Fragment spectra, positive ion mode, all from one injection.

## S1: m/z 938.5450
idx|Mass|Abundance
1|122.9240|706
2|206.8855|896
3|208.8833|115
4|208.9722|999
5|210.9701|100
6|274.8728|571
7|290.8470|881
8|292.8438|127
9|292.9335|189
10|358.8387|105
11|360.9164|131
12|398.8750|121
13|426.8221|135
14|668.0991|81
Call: Not annotated. Retention 98 s.

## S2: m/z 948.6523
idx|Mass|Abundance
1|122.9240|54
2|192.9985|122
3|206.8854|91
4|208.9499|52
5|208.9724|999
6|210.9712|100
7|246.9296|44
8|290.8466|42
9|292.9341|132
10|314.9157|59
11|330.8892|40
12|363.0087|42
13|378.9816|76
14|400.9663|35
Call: Not annotated. Retention 99 s.

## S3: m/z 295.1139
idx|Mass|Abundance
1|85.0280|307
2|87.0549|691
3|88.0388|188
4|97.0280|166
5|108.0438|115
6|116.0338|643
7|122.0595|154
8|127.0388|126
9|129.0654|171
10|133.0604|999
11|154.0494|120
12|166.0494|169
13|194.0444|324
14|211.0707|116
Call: C10H19N2O8+; most likely C10H18N2O8 as [M+H]+. No structure assigned. Retention 103 s.
Annotated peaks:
- 85.0280 = C4H5O2+
- 87.0549 = C3H7N2O+
- 88.0388 = C3H6NO2+
- 97.0280 = C5H5O2+ (loss of C5H14N2O6)
- 108.0438 = C6H6NO+ (loss of C4H13NO7)
- 116.0338 = C4H6NO3+ (loss of C6H13NO5)
- 122.0595 = C7H8NO+ (loss of C3H11NO7)
- 127.0388 = C6H7O3+ (loss of C4H12N2O5)
- 129.0654 = C5H9N2O2+ (loss of C5H10O6)
- 133.0604 = C4H9N2O3+ (loss of C6H10O5)
- 154.0494 = C7H8NO3+ (loss of C3H11NO5)
- 166.0494 = C8H8NO3+ (loss of C2H11NO5)
- 194.0444 = C9H8NO4+ (loss of CH11NO4)
- 211.0707 = C9H11N2O4+ (loss of CH8O4)
Possible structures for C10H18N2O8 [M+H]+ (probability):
- NC(=O)CC(NC1OC(CO)C(O)C(O)C1O)C(=O)O (0.14)
- other (0.86)

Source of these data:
Organism or sample type: Sorghum bicolor
MS platform: Orbitrap Fusion
Method: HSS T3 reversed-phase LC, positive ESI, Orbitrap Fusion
Material: root
Strain: accession PI29
Title: Sorghum Root Metabolomics
